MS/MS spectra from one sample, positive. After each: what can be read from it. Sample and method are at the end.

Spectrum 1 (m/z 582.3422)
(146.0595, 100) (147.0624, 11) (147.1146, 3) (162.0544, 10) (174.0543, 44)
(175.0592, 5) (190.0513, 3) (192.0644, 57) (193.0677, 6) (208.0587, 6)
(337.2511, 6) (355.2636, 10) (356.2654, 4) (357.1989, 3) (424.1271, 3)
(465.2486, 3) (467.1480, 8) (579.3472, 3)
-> Unassigned. tR 6.5 min.

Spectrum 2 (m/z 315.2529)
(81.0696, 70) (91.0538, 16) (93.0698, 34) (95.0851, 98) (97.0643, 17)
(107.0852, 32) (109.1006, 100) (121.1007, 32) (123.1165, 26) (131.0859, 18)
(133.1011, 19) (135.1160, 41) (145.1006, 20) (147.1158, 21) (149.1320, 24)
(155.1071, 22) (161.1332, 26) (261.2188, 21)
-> Likely formula C18H34O4 ([M+H]+, ion C18H35O4+). Confidence 0.87. tR 6.2 min.
Candidates for C18H34O4 [M+H]+, with the chance of each: 0.11 18-hydroxy-(9,10)-epoxy-octadecanoate, O=C(O)CCCCCCCC1OC1CCCCCCCCO; 0.89 other
Peak formulas, by exact mass: 81.0696 C6H9+; 91.0538 C7H7+; 93.0698 C7H9+; 95.0851 C7H11+; 97.0643 C6H9O+; 107.0852 C8H11+; 109.1006 C8H13+; 121.1007 C9H13+; 123.1165 C9H15+; 131.0859 C10H11+; 133.1011 C10H13+; 135.1160 C10H15+; 145.1006 C11H13+; 147.1158 C11H15+; 149.1320 C11H17+; 261.2188 C18H29O+ (loss of 3 H2O)

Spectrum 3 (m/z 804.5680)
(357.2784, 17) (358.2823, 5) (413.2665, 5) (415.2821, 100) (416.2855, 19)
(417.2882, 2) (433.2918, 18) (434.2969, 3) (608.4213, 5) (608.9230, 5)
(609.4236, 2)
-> No confident match or formula. tR 6.8 min.

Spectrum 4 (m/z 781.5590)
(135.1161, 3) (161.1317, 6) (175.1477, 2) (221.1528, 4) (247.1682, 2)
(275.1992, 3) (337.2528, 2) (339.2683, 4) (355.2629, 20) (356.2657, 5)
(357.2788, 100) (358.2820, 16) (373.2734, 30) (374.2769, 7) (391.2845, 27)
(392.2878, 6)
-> Ion formula C48H77O8+; adduct and structure open. Likely class: Steroids and steroid derivatives. Confidence 0.98. tR 6.2 min.
Peak formulas, by exact mass: 161.1317 C12H17+; 221.1528 C14H21O2+; 339.2683 C24H35O+; 355.2629 C24H35O2+; 357.2788 C24H37O2+; 373.2734 C24H37O3+; 391.2845 C24H39O4+

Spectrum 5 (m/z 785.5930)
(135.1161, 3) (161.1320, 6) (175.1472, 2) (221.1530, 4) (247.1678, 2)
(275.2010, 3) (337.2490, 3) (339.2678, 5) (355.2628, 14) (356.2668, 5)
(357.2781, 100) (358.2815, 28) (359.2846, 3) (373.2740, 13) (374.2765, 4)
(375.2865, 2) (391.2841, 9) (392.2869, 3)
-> Ion formula C48H81O8+; adduct and structure open. Likely class: Steroids and steroid derivatives. Confidence 1.00. tR 6.2 min.
Candidates for C24H40O4 [2M+H]+, with the chance of each: 0.30 Deoxycholic acid, CC(CCC(=O)O)C1CCC2C3CCC4CC(O)CCC4(C)C3CC(O)C12C; 0.13 ChenoDeoxyCholic acid, CC(CCC(=O)O)C1CCC2C3C(O)CC4CC(O)CCC4(C)C3CCC12C; 0.05 Hyodeoxycholic acid, CC(CCC(=O)O)C1CCC2C3CC(O)C4CC(O)CCC4(C)C3CCC12C; 0.04 CC(CCC(=O)O)C1CCC2C3CCC4CC(O)CCC4(C)C3C(O)CC12C; 0.03 1beta,3alpha-Dihydroxy-5beta-cholan-24-oic Acid, CC(CCC(=O)O)C1CCC2C3CCC4CC(O)CC(O)C4(C)C3CCC12C; 0.45 other
Peak formulas, by exact mass: 161.1320 C12H17+; 339.2678 C24H35O+; 355.2628 C24H35O2+; 357.2781 C24H37O2+; 373.2740 C24H37O3+; 391.2841 C24H39O4+

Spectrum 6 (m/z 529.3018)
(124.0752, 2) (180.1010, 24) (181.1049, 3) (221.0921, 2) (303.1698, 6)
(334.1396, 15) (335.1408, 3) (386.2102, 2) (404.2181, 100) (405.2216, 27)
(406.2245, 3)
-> No confident match or formula. tR 6.1 min.

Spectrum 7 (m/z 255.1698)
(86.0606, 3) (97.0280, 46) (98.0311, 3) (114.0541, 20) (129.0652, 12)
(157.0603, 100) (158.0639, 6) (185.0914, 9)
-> Likely formula C13H22N2O3 ([M+H]+, ion C13H23N2O3+). Likely class: Diazines. Confidence 0.95. tR 5.5 min.
Candidates for C13H22N2O3 [M+H]+, with the chance of each: 0.13 1,5-diethyl-5-pentan-2-yl-1,3-diazinane-2,4,6-trione, CCCC(C)C1(CC)C(=O)NC(=O)N(CC)C1=O; 0.04 5,5-diethyl-1-pentan-3-yl-1,3-diazinane-2,4,6-trione, CCC(CC)N1C(=O)NC(=O)C(CC)(CC)C1=O; 0.83 other
Peak formulas, by exact mass: 97.0280 C5H5O2+; 114.0541 C5H8NO2+; 129.0652 C5H9N2O2+; 157.0603 C6H9N2O3+ (loss of C7H14); 185.0914 C8H13N2O3+ (loss of C5H10)

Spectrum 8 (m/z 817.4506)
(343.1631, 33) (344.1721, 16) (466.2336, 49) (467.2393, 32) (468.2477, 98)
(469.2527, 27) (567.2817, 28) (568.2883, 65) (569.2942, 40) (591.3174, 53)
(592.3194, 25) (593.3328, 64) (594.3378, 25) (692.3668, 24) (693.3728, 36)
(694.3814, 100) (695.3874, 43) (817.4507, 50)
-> Not annotated. tR 6.4 min.

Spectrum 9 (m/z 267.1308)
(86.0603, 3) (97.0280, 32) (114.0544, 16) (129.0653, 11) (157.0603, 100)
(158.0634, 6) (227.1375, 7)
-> Ion formula C11H20N2NaO4+; adduct and structure open. Another ion of the same compound would help confirm this. Confidence 0.97. tR 5.1 min.
Peak formulas, by exact mass: 97.0280 C5H5O2+; 114.0544 C5H8NO2+; 129.0653 C5H9N2O2+; 157.0603 C6H9N2O3+; 227.1375 C11H19N2O3+ (loss of HNaO)

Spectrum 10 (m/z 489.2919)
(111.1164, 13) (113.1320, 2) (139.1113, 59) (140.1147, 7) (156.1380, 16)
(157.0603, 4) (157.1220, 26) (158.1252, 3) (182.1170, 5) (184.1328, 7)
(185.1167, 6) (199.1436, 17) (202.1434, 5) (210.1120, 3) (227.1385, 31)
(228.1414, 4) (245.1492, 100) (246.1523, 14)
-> Ion formula C22H41N4O8+; adduct and structure open. Likely class: Carboxylic acids and derivatives. Confidence 0.92. tR 5.3 min.
Peak formulas, by exact mass: 111.1164 C8H15+; 139.1113 C9H15O+; 156.1380 C9H18NO+; 157.1220 C9H17O2+; 182.1170 C10H16NO2+; 184.1328 C10H18NO2+; 185.1167 C10H17O3+; 199.1436 C10H19N2O2+; 202.1434 C10H20NO3+; 227.1385 C11H19N2O3+; 245.1492 C11H21N2O4+

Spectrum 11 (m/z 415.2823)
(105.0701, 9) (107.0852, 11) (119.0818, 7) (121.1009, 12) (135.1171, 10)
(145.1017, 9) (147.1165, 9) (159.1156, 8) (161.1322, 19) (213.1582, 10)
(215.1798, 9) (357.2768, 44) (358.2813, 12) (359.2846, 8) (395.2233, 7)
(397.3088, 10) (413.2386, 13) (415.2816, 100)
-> Ion formula C24H40NaO4+; adduct and structure open. Likely class: Steroids and steroid derivatives. Confidence 1.00. tR 6.7 min.
Peak formulas, by exact mass: 105.0701 C8H9+; 107.0852 C8H11+; 121.1009 C9H13+; 135.1171 C10H15+; 147.1165 C11H15+; 159.1156 C12H15+; 161.1322 C12H17+; 415.2816 C24H40NaO4+ (precursor)

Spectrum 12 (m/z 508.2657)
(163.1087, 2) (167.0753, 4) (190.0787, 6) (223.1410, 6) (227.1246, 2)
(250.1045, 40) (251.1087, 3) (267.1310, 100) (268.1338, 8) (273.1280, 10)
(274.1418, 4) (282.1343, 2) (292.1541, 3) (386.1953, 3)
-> No annotation. tR 5.3 min.

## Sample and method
Species: Rattus norvegicus
Acquired on: impact
Study design: Untargeted LC-MS/MS metabolomics of rat cecal contents arranged in a 96-deep-well plate, with blank wells interleaved between samples.
Sample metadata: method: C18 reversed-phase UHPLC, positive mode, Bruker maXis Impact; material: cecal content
Keywords: GNPS, Metabolomics
MassIVE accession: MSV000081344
